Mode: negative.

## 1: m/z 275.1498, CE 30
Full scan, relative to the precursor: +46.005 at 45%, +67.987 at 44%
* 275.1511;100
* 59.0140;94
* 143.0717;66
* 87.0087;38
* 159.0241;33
Ion formula C13H23O6-; adduct and structure open. Estimated probability 0.95. It comes off at 301 s.
Peak formulas, by exact mass: m/z 59.0140 C2H3O2- | m/z 87.0087 C3H3O3- | m/z 143.0717 C7H11O3- | m/z 275.1511 precursor

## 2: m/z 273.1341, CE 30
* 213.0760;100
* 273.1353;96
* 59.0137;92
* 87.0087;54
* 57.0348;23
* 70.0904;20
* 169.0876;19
Ion formula C13H21O6-; adduct and structure open. Estimated probability 1.00. It comes off at 301 s.
Peak formulas, by exact mass: m/z 57.0348 C3H5O- | m/z 59.0137 C2H3O2- | m/z 87.0087 C3H3O3- | m/z 169.0876 C9H13O3- | m/z 213.0760 C10H13O5- | m/z 273.1353 precursor

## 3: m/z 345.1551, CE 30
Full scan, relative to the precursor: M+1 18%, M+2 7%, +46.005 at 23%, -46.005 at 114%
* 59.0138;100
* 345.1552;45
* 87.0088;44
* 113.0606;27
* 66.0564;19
Ion formula C16H25O8-; adduct and structure open. Estimated probability 0.92. It comes off at 302 s.
Peak formulas, by exact mass: m/z 59.0138 C2H3O2- | m/z 87.0088 C3H3O3- | m/z 113.0606 C6H9O2- | m/z 345.1552 precursor

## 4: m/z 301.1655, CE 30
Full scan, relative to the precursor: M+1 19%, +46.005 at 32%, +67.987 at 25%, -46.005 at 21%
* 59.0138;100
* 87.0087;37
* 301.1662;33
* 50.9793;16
Ion formula C15H25O6-; adduct and structure open. Estimated probability 0.94. It comes off at 299 s.
Peak formulas, by exact mass: m/z 59.0138 C2H3O2- | m/z 87.0087 C3H3O3- | m/z 301.1662 precursor

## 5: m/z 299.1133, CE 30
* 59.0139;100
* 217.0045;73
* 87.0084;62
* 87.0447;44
Ion formula C14H19O7-; adduct and structure open. Estimated probability 0.98. It comes off at 299 s.
Peak formulas, by exact mass: m/z 59.0139 C2H3O2- | m/z 87.0084 C3H3O3- | m/z 87.0447 C4H7O2-

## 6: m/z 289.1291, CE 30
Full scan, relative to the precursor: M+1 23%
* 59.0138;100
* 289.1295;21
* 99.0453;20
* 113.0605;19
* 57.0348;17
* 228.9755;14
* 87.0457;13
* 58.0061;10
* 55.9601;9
Tentative composition C13H21O7-. Estimated probability 0.80. It comes off at 299 s.
Peak formulas, by exact mass: m/z 57.0348 C3H5O- | m/z 59.0138 C2H3O2- | m/z 87.0457 C4H7O2- | m/z 99.0453 C5H7O2- | m/z 113.0605 C6H9O2- | m/z 289.1295 precursor

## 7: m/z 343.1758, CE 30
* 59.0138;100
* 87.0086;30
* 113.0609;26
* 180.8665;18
Ion formula C17H27O7-; adduct and structure open. Estimated probability 0.97. It comes off at 300 s.
Peak formulas, by exact mass: m/z 59.0138 C2H3O2- | m/z 87.0086 C3H3O3- | m/z 113.0609 C6H9O2-

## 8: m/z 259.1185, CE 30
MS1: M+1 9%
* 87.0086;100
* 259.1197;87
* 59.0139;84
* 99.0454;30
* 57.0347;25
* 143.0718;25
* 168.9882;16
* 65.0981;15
Ion formula C12H19O6-; adduct and structure open. Estimated probability 1.00. It comes off at 299 s.
Peak formulas, by exact mass: m/z 57.0347 C3H5O- | m/z 59.0139 C2H3O2- | m/z 87.0086 C3H3O3- | m/z 99.0454 C5H7O2- | m/z 143.0718 C7H11O3- | m/z 259.1197 precursor

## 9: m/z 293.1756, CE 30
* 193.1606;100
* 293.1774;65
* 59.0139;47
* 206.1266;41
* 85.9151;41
Ion formula C17H25O4-; adduct and structure open. Estimated probability 0.99. It comes off at 298 s.
Peak formulas, by exact mass: m/z 59.0139 C2H3O2- | m/z 193.1606 C13H21O- | m/z 293.1774 precursor

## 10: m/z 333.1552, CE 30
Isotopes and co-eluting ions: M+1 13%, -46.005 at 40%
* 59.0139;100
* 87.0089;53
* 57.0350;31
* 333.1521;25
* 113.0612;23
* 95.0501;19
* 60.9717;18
Ion formula C15H25O8-; adduct and structure open. Estimated probability 0.98. It comes off at 302 s.
Peak formulas, by exact mass: m/z 57.0350 C3H5O- | m/z 59.0139 C2H3O2- | m/z 87.0089 C3H3O3- | m/z 95.0501 C6H7O- | m/z 113.0612 C6H9O2- | m/z 333.1521 precursor

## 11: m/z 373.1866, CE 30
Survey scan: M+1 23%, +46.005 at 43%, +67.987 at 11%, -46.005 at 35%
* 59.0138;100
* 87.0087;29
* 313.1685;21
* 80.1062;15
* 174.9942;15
Ion formula C18H29O8-; adduct and structure open. Estimated probability 0.91. It comes off at 302 s.
Peak formulas, by exact mass: m/z 59.0138 C2H3O2- | m/z 87.0087 C3H3O3-

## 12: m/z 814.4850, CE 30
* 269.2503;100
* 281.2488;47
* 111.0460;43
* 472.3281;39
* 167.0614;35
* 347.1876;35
No annotation. It comes off at 301 s.

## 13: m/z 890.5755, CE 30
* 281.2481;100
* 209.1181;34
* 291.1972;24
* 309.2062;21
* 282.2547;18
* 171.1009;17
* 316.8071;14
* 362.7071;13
No annotation. It comes off at 301 s.

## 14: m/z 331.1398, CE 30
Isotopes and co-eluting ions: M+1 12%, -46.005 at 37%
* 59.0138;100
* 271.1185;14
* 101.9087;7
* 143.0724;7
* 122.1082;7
Ion formula C15H23O8-; adduct and structure open. Estimated probability 1.00. It comes off at 302 s.
Peak formulas, by exact mass: m/z 59.0138 C2H3O2- | m/z 143.0724 C7H11O3- | m/z 271.1185 C13H19O6-

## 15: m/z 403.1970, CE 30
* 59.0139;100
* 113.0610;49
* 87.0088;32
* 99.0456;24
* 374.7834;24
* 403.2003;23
Ion formula C19H31O9-; adduct and structure open. Estimated probability 0.96. It comes off at 301 s.
Peak formulas, by exact mass: m/z 59.0139 C2H3O2- | m/z 87.0088 C3H3O3- | m/z 99.0456 C5H7O2- | m/z 113.0610 C6H9O2- | m/z 403.2003 precursor

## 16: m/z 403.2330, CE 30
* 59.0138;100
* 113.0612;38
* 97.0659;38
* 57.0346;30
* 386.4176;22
Ion formula C20H35O8-; adduct and structure open. Estimated probability 0.90. It comes off at 298 s.
Peak formulas, by exact mass: m/z 57.0346 C3H5O- | m/z 59.0138 C2H3O2- | m/z 97.0659 C6H9O- | m/z 113.0612 C6H9O2-

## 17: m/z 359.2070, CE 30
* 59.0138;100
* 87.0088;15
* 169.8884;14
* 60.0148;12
Ion formula C18H31O7-; adduct and structure open. Estimated probability 0.98. It comes off at 303 s.
Peak formulas, by exact mass: m/z 59.0138 C2H3O2- | m/z 87.0088 C3H3O3-

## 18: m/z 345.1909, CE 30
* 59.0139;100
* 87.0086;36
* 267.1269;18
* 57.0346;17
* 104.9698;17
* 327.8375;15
Ion formula C17H29O7-; adduct and structure open. Estimated probability 0.98. It comes off at 300 s.
Peak formulas, by exact mass: m/z 57.0346 C3H5O- | m/z 59.0139 C2H3O2- | m/z 87.0086 C3H3O3-

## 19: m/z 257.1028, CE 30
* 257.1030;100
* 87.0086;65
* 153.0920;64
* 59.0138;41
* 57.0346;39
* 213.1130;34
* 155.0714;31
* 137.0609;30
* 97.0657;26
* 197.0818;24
Ion formula C12H17O6-; adduct and structure open. Estimated probability 0.99. It comes off at 301 s.
Peak formulas, by exact mass: m/z 57.0346 C3H5O- | m/z 59.0138 C2H3O2- | m/z 87.0086 C3H3O3- | m/z 97.0657 C6H9O- | m/z 137.0609 C8H9O2- | m/z 153.0920 C9H13O2- | m/z 155.0714 C8H11O3- | m/z 197.0818 C10H13O4- | m/z 213.1130 C11H17O4- | m/z 257.1030 precursor

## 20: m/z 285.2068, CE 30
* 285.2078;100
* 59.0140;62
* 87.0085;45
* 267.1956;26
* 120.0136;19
Ion formula C16H29O4-; adduct and structure open. Estimated probability 1.00. It comes off at 298 s.
Peak formulas, by exact mass: m/z 59.0140 C2H3O2- | m/z 87.0085 C3H3O3- | m/z 267.1956 C16H27O3- | m/z 285.2078 precursor

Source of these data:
Organism or sample type: Caenorhabditis elegans
Mass spectrometer: Thermo Orbitrap ID-X Tribrid
This injection: genotype: osm-8(dr170) ptr-23(dr180) double mutant; method: negative mode lipidomics, C18; material: whole worms (day 1 adults); time: day 1 adult; medium: NGM plates with OP50, 51 mM NaCl; sample source: C.Elegans tissue
Title: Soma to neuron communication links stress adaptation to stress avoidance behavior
